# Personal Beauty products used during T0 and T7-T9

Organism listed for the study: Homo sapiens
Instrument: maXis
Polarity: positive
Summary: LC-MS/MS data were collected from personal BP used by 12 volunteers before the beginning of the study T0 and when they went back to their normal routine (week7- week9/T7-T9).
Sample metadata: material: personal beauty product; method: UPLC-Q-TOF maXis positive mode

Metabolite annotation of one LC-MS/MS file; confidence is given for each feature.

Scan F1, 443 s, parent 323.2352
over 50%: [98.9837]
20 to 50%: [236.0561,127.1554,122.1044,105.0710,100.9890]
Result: The ion is C16H36O4P+. Likely class: Organic phosphoric acids and derivatives. Confidence 0.92.
Structure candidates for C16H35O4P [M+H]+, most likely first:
  Bis(2-ethylhexyl) phosphate, CCCCC(CC)COP(=O)(O)OCC(CC)CCCC: 15%
  hexadecyl dihydrogen phosphate, CCCCCCCCCCCCCCCCOP(=O)(O)O: 5%
  not listed: 80%
Peak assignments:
  m/z 98.9837 H4O4P+
  m/z 105.0710 C8H9+

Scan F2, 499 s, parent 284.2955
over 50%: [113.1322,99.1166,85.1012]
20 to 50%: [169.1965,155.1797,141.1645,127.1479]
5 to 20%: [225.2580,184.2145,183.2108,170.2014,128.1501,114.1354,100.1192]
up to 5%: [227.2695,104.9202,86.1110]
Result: The ion is C18H38NO+. Confidence 0.99.
Peak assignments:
  m/z 85.1012 C6H13+
  m/z 99.1166 C7H15+
  m/z 113.1322 C8H17+
  m/z 127.1479 C9H19+
  m/z 141.1645 C10H21+
  m/z 155.1797 C11H23+
  m/z 169.1965 C12H25+
  m/z 183.2108 C13H27+
  m/z 225.2580 C16H33+ (C2H5NO lost)

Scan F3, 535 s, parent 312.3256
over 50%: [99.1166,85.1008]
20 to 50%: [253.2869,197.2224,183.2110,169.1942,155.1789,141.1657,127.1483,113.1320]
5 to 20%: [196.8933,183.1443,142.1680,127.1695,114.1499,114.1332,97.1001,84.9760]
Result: The ion is C20H42NO+. Confidence 0.98.
Peak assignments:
  m/z 85.1008 C6H13+
  m/z 97.1001 C7H13+
  m/z 99.1166 C7H15+
  m/z 113.1320 C8H17+
  m/z 127.1483 C9H19+
  m/z 155.1789 C11H23+
  m/z 169.1942 C12H25+
  m/z 183.2110 C13H27+
  m/z 253.2869 C18H37+ (C2H5NO lost)

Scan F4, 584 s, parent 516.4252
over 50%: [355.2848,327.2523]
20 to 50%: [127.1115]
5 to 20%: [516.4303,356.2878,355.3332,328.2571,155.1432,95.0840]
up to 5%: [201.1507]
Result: C29H58NO6+; most likely C29H54O6 as [M+NH4]+. No structure assigned. Likely class: Glycerolipids. Confidence 0.97.
Peak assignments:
  m/z 95.0840 C7H11+
  m/z 127.1115 C8H15O+
  m/z 155.1432 C10H19O+
  m/z 327.2523 C19H35O4+
  m/z 355.2848 C21H39O4+
  m/z 355.3332 C26H43+
  m/z 516.4303 C29H58NO6+ (precursor)
